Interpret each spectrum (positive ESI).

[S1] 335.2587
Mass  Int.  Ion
81.0700  35  C6H9+
83.0847  18  C6H11+
95.0852  43  C7H11+
109.1002  32  C8H13+
123.1160  25  C9H15+
289.2534  25  C20H33O+ loss of CH2O2
299.2380  19  C21H31O+ loss of 2 H2O
317.2477  100  C21H33O2+ loss of H2O
318.2505  22
335.2595  93  precursor
Interpretation: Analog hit: FA 18:2;O3 | [M+H-2H2O]+ | delta +42.0470 | +C3H6. That gives C21H35O3+. Treat the relationship as a lead only. RT = 9.6 min

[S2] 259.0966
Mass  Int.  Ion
189.0544  4  C11H9O3+ loss of C4H6O
201.0541  3  C12H9O3+ loss of C3H6O
205.0500  5  C11H9O4+ loss of C4H6
217.0490  5  C12H9O4+ loss of C3H6
227.0701  7  C14H11O3+ loss of CH4O
229.0491  16  C13H9O4+ loss of C2H6
230.0529  3
243.0651  2  C14H11O4+ loss of CH4
244.0721  3  C14H12O4+•
259.0970  100  precursor
Interpretation: Composition C15H15O4+; not identified further. Likely class: Coumarins and derivatives. May be an in-source fragment. Confidence 1.00. RT = 9.8 min

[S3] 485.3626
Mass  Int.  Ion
245.1924  24
259.0948  17
311.2361  21  C22H31O+
407.3301  28  C29H43O+ loss of C2H6O3
408.3366  17  C29H44O+•
425.3419  100  C29H45O2+ loss of C2H4O2
426.3448  31
453.3389  67
454.3422  20
485.3618  32  precursor
Interpretation: Composition C31H49O4+; not identified further. Confidence 0.99. RT = 9.8 min

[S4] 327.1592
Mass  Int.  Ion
239.0697  15  C15H11O3+ loss of C5H12O
241.0480  7
253.0835  4
255.0662  4  C15H11O4+ loss of C5H12
259.0979  6
271.0962  16  C16H15O4+ loss of C4H8
272.1023  4
285.1126  15  C17H17O4+ loss of C3H6
297.1123  11  C18H17O4+ loss of C2H6
327.1598  100  precursor
Interpretation: Ion C20H23O4+, likely [M+H]+ of C20H22O4; structure open. Confidence 0.99. RT = 10.1 min.
Ranked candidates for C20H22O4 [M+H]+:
29% Dentatin, C=CC(C)(C)c1c2c(c(OC)c3ccc(=O)oc13)C=CC(C)(C)O2
17% C=CC(C)(C)c1c(OC)c2c(c3ccc(=O)oc13)OC(C)(C)C=C2
54% something else

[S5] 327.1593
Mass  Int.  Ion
211.0770  4
239.0699  17  C15H11O3+ loss of C5H12O
241.0494  6  C14H9O4+ loss of C6H14
253.0853  5  C16H13O3+ loss of C4H10O
255.0653  4  C15H11O4+ loss of C5H12
259.0969  5  C15H15O4+ loss of C5H8
271.0970  19  C16H15O4+ loss of C4H8
285.1113  12  C17H17O4+ loss of C3H6
297.1129  13  C18H17O4+ loss of C2H6
327.1600  100  precursor
Interpretation: Composition C20H23O4+; not identified further. Confidence 1.00. RT = 10.1 min

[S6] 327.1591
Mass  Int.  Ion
213.0542  3  C13H9O3+
239.0701  12  C15H11O3+ loss of C5H12O
241.0499  6  C14H9O4+ loss of C6H14
253.0865  3  C16H13O3+ loss of C4H10O
255.0628  5
259.0961  5  C15H15O4+ loss of C5H8
271.0973  16  C16H15O4+ loss of C4H8
285.1115  15  C17H17O4+ loss of C3H6
297.1114  10  C18H17O4+ loss of C2H6
327.1590  100  precursor
Interpretation: Ion C20H23O4+, likely [M+H]+ of C20H22O4; structure open. Confidence 0.99. RT = 10.1 min.
Ranked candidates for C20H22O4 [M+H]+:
29% Dentatin, C=CC(C)(C)c1c2c(c(OC)c3ccc(=O)oc13)C=CC(C)(C)O2
17% C=CC(C)(C)c1c(OC)c2c(c3ccc(=O)oc13)OC(C)(C)C=C2
54% something else

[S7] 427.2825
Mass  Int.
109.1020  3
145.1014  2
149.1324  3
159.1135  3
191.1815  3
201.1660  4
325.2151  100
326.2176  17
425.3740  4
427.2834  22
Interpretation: Ion C25H40NaO4+, likely [M+Na]+ of C25H40O4; structure open. Confidence 0.92. RT = 10.4 min.
Ranked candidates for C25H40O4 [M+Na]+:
6% CCC(C)C(=O)OC1CC(C)CC2C(C)=CC(C)C(CCC3CCCC(=O)O3)C12
4% CCC(C)C(=O)OC12CC3CC(C4(O)CCCC4)(C1)CC(C1(O)CCCC1)(C3)C2
90% something else

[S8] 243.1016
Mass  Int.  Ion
129.0656  8
131.0494  27  C9H7O+
145.0629  7
183.0779  7
187.0423  10
188.0699  8
189.0547  61  C11H9O3+ loss of C4H6
201.0561  17
213.0548  14  C13H9O3+ loss of C2H6
243.1005  100  precursor
Interpretation: Composition C15H15O3+; not identified further. Likely class: Coumarins and derivatives. Confidence 1.00. RT = 10.5 min.
Ranked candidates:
20% Auraptenol, C=C(C)C(O)Cc1c(OC)ccc2ccc(=O)oc12 as [M+H-H2O]+
7% Micromarin F, COc1ccc2ccc(=O)oc2c1CC=C(C)CO as [M+H-H2O]+
4% C=C(C)C1Cc2c(ccc3c(C)cc(=O)oc23)O1 as [M+H]+
3% 7-methoxy-8-[(1Z,3E)-penta-1,3-dienyl]chromen-2-one, CC=CC=Cc1c(OC)ccc2ccc(=O)oc12 as [M+H]+
66% something else

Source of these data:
Organism or sample type: Citrus sinensis
Acquired on: maXis 4G
Preparation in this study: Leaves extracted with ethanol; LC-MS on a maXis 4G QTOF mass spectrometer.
Extract: ethanol
Material: leaf
Method: maXis 4G LC-MS
Data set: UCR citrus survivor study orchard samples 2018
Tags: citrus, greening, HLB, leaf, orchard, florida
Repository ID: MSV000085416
